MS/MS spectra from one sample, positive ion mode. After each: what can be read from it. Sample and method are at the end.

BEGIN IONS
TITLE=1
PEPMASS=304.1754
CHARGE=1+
81.0705 9 C6H9+
97.0653 13 C6H9O+
99.0445 7 C5H7O2+
101.0602 40 C5H9O2+
103.0395 38 C4H7O3+
109.0652 37 C7H9O+
111.0444 31 C6H7O2+
113.0601 8 C6H9O2+
121.1015 37
123.0807 24
123.1171 13
125.0600 24 C7H9O2+
127.0756 100 C7H11O2+
139.1118 53 C9H15O+
155.0705 8 C8H11O3+
157.1224 17 C9H17O2+
163.1120 9 C11H15O+
165.0912 39 C10H13O2+
167.1067 38 C10H15O2+
169.0861 65 C9H13O3+
181.1224 7 C11H17O2+
183.1018 14 C10H15O3+
185.1174 42 C10H17O3+
187.1118 15 C13H15O+
205.1225 18 C13H17O2+ (CH9NO4 lost)
209.1174 8 C12H17O3+ (C2H9NO3 lost)
223.0971 13 C12H15O4+ (C2H11NO2 lost)
223.1324 12
233.1170 13 C14H17O3+ (H9NO3 lost)
241.1071 14 C12H17O5+ (C2H9NO lost)
251.0916 11
251.1279 29 C14H19O4+ (2 H2O + NH3 lost)
269.1024 16
269.1385 37 C14H21O5+ (H2O + NH3 lost)
287.1125 8
287.1487 18 C14H23O6+ (NH3 lost)
END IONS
Ion formula C14H26NO6+; adduct and structure open. Estimated probability 1.00. Observed at 218 s.

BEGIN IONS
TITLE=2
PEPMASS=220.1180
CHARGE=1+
85.0655 2
97.0653 76 C6H9O+
99.0445 3
99.0809 12 C6H11O+
101.0602 3
111.0445 10 C6H7O2+
113.0602 2
115.0757 100 C6H11O2+
117.0549 6 C5H9O3+
121.1015 3
125.0600 28 C7H9O2+ (C2H9NO3 lost)
127.0755 3
135.0442 4
139.0755 3
139.1119 4
143.0704 23 C7H11O3+ (C2H7NO2 lost)
153.0547 4 C8H9O3+ (CH9NO2 lost)
157.0861 14 C8H13O3+ (CH5NO2 lost)
157.1223 3
167.0704 4
167.1071 6
171.0653 5 C8H11O4+ (CH7NO lost)
174.0906 2
175.0967 4
185.0810 6 C9H13O4+ (H2O + NH3 lost)
185.1178 3
202.1227 6
203.0914 6 C9H15O5+ (NH3 lost)
END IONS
Ion formula C9H18NO5+; adduct and structure open. Estimated probability 1.00. Observed at 217 s.

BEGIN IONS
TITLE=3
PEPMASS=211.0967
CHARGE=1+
79.0549 8 C6H7+
81.0705 20 C6H9+
85.0290 4 C4H5O2+
91.0548 6 C7H7+
93.0705 10 C7H9+
95.0497 11 C6H7O+
95.0861 13 C7H11+
97.0290 4
99.0446 18 C5H7O2+
105.0703 11 C8H9+
107.0860 15 C8H11+
109.0652 100 C7H9O+
109.1016 6 C8H13+
111.0444 34 C6H7O2+
119.0858 13 C9H11+ (C2H4O4 lost)
121.1015 9
123.0421 7
123.0807 41
133.0650 12 C9H9O+ (C2H6O3 lost)
133.1013 4
135.0806 6 C9H11O+ (C2H4O3 lost)
137.0600 4 C8H9O2+ (C3H6O2 lost)
137.0963 7
147.0805 19 C10H11O+ (CH2O2 + H2O lost)
147.1170 5
149.0962 3
151.0755 100 C9H11O2+ (C2H4O2 lost)
151.1112 6
153.0547 94 C8H9O3+ (C3H6O lost)
165.0911 50 C10H13O2+ (CH2O2 lost)
169.0860 9 C9H13O3+ (C2H2O lost)
175.0753 13 C11H11O2+ (2 H2O lost)
175.1118 6
193.0859 21 C11H13O3+ (H2O lost)
193.1227 4
211.0949 14 C11H15O4+ (precursor)
END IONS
C11H15O4+; most likely C11H14O4 as [M+H]+. No structure assigned. Estimated probability 0.97. Observed at 216 s.

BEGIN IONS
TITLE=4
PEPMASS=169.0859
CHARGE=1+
79.0548 2
81.0705 12 C6H9+ (C3H4O3 lost)
83.0497 2
85.0654 11 C5H9O+ (C4H4O2 lost)
95.0860 3
99.0809 17 C6H11O+ (C3H2O2 lost)
109.0652 53 C7H9O+ (C2H4O2 lost)
109.1015 2
111.0444 100 C6H7O2+ (C3H6O lost)
123.0807 56
127.0755 60 C7H11O2+ (C2H2O lost)
141.0910 3
151.0754 24 C9H11O2+ (H2O lost)
169.0860 57 C9H13O3+ (precursor)
END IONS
Ion formula C9H13O3+; adduct and structure open. Estimated probability 1.00. Observed at 216 s.

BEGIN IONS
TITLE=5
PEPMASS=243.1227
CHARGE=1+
93.0704 15 C7H9+
95.0496 12 C6H7O+
95.0861 65 C7H11+
97.0653 100 C6H9O+
99.0445 27 C5H7O2+
105.0703 15 C8H9+
107.0860 13 C8H11+
109.0652 37 C7H9O+
109.1016 53 C8H13+
111.0444 29 C6H7O2+
111.0809 15 C7H11O+
113.0600 15 C6H9O2+
115.0757 21 C6H11O2+
119.0858 24 C9H11+
121.0650 20 C8H9O+
123.0807 45
125.0600 28 C7H9O2+
129.0548 14 C6H9O3+
133.1014 14
137.0600 15 C8H9O2+
137.0962 79
139.0755 67
147.0806 34 C10H11O+ (C2H8O4 lost)
149.0599 13 C9H9O2+ (C3H10O3 lost)
151.0755 17 C9H11O2+ (C3H8O3 lost)
155.1067 22 C9H15O2+ (C3H4O3 lost)
161.0963 26 C11H13O+ (CH6O4 lost)
165.0911 59 C10H13O2+ (C2H6O3 lost)
167.0704 38 C9H11O3+ (C3H8O2 lost)
179.0708 14 C10H11O3+ (C2H8O2 lost)
179.1068 68 C11H15O2+ (CH2O2 + H2O lost)
183.1016 22 C10H15O3+ (C2H4O2 lost)
185.0810 94 C9H13O4+ (C3H6O lost)
197.1169 25 C11H17O3+ (CH2O2 lost)
207.1018 28 C12H15O3+ (2 H2O lost)
225.1125 25 C12H17O4+ (H2O lost)
END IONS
Ion formula C12H19O5+; adduct and structure open. Estimated probability 0.99. Observed at 217 s.

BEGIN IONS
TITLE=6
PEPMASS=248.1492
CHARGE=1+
81.0705 3
83.0862 12 C6H11+
85.0291 5 C4H5O2+
85.0654 3
93.0704 9 C7H9+
97.0653 5 C6H9O+
99.0445 6 C5H7O2+
103.0394 37 C4H7O3+
107.0860 27 C8H11+
109.0652 9 C7H9O+
109.1016 11 C8H13+
111.0808 17 C7H11O+
113.0601 34 C6H9O2+
117.0549 11 C5H9O3+
121.0651 5 C8H9O+
121.1014 9
123.0807 3
125.0965 6
127.0756 3
129.0912 100 C7H13O2+
135.0806 22 C9H11O+
137.0599 3
149.0962 77 C10H13O+ (CH9NO4 lost)
151.1119 25 C10H15O+ (CH7NO4 lost)
153.0911 50 C9H13O2+ (C2H9NO3 lost)
163.0755 9 C10H11O2+ (CH11NO3 lost)
167.1069 14 C10H15O2+ (CH7NO3 lost)
171.0654 3
171.1017 12 C9H15O3+ (C2H7NO2 lost)
177.0911 95 C11H13O2+ (H9NO3 lost)
185.1178 3
195.1017 90 C11H15O3+ (2 H2O + NH3 lost)
202.1230 3
213.1123 74 C11H17O4+ (H2O + NH3 lost)
230.1176 8
231.1230 12 C11H19O5+ (NH3 lost)
END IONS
C11H22NO5+; most likely C11H18O5 as [M+NH4]+. No structure assigned. Estimated probability 0.98. Observed at 218 s.

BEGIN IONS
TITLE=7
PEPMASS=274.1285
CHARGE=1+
95.0861 15 C7H11+
97.0653 9 C6H9O+
99.0445 100 C5H7O2+
101.0601 40 C5H9O2+
103.0394 15 C4H7O3+
109.0651 6 C7H9O+
109.1015 14 C8H13+
111.0444 18 C6H7O2+
119.0857 5 C9H11+
123.0807 16
125.0599 7 C7H9O2+
133.1012 6
135.0805 9 C9H11O+
137.0962 22
139.0754 8
151.0755 7 C9H11O2+
153.0547 16 C8H9O3+
155.1067 53 C9H15O2+
161.0961 7 C11H13O+
163.0753 6 C10H11O2+
169.0860 7 C9H13O3+
175.1118 7
179.0708 6 C10H11O3+ (C2H9NO3 lost)
179.1067 22 C11H15O2+ (CH5NO4 lost)
181.0860 35 C10H13O3+ (C2H7NO3 lost)
193.0861 8 C11H13O3+ (CH7NO3 lost)
199.0965 22 C10H15O4+ (C2H5NO2 lost)
203.0702 8 C12H11O3+ (H9NO3 lost)
203.1066 8
211.0965 7 C11H15O4+ (CH5NO2 lost)
221.0814 13 C12H13O4+ (2 H2O + NH3 lost)
221.1169 16
239.0914 40 C12H15O5+ (H2O + NH3 lost)
239.1280 22
257.1021 8 C12H17O6+ (NH3 lost)
257.1384 15
END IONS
Ion formula C12H20NO6+; adduct and structure open. Estimated probability 0.99. Observed at 217 s.

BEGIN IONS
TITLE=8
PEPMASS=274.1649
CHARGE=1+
95.0860 15 C7H11+
97.0653 12 C6H9O+
99.0445 100 C5H7O2+
101.0601 49 C5H9O2+
103.0394 15 C4H7O3+
109.0652 5 C7H9O+
109.1015 15 C8H13+
111.0444 23 C6H7O2+
119.0858 5 C9H11+
121.0650 5 C8H9O+
123.0806 14
125.0599 7 C7H9O2+
133.1013 6
135.0805 14 C9H11O+
137.0962 23
139.0754 12
151.0754 8
153.0547 12
155.1067 54 C9H15O2+
161.0961 9 C11H13O+
163.0754 10 C10H11O2+
175.1118 7 C12H15O+ (CH9NO4 lost)
179.0706 9 C10H11O3+ (C3H13NO2 lost)
179.1066 18 C11H15O2+ (C2H9NO3 lost)
181.0859 53 C10H13O3+ (C3H11NO2 lost)
193.0860 7 C11H13O3+ (C2H11NO2 lost)
199.0965 36 C10H15O4+ (C3H9NO lost)
203.0702 9
203.1066 8 C13H15O2+ (H9NO3 lost)
211.0965 7 C11H15O4+ (C2H9NO lost)
221.0814 14
221.1168 15
239.0915 47
239.1281 18 C13H19O4+ (H2O + NH3 lost)
257.1022 7
257.1384 16 C13H21O5+ (NH3 lost)
END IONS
Ion formula C13H24NO5+; adduct and structure open. Estimated probability 1.00. Observed at 218 s.

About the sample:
Source given for the study: environmental samples
Mass spectrometer: Q Exactive
Preparation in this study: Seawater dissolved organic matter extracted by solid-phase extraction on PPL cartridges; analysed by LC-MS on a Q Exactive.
Setting: California Current Ecosystem, open ocean
Material: seawater dissolved organic matter
Extract: solid-phase extraction, PPL cartridge
Title: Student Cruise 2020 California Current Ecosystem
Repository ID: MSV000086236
